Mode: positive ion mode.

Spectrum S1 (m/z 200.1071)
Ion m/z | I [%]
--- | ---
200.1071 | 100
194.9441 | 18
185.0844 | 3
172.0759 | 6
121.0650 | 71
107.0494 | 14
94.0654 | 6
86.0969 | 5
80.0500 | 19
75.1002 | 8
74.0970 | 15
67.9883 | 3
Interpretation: The ion is C13H14NO+. Estimated probability 0.98. Retention 2.8 min.
Assigned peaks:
- 200.1071: C13H14NO+ (precursor)
- 172.0759: C11H10NO+
- 121.0650: C8H9O+
- 107.0494: C7H7O+
- 94.0654: C6H8N+
- 80.0500: C5H6N+

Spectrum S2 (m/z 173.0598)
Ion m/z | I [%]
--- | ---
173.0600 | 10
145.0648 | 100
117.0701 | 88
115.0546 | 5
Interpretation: The ion is C11H9O2+. Estimated probability 1.00. Retention 2.9 min.
Assigned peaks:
- 173.0600: C11H9O2+ (precursor)
- 145.0648: C10H9O+
- 117.0701: C9H9+
- 115.0546: C9H7+

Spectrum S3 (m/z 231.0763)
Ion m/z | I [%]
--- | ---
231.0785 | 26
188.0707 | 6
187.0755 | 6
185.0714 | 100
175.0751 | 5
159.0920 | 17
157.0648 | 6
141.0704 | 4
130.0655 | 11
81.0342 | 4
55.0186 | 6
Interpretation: The ion is C12H11N2O3+. Estimated probability 0.99. Retention 2.9 min.
Assigned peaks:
- 231.0785: C12H11N2O3+ (precursor)
- 188.0707: C11H10NO2+
- 185.0714: C11H9N2O+
- 175.0751: C11H11O2+
- 159.0920: C10H11N2+
- 157.0648: C11H9O+
- 141.0704: C11H9+
- 130.0655: C9H8N+
- 81.0342: C5H5O+
- 55.0186: C3H3O+

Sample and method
Organisms in the study include: Botrytis cinerea, Bacillus subtilis
Instrument: Q Exactive HF
Sample: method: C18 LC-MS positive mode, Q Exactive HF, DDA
Title: Botrytis-Bacillus - Interaction
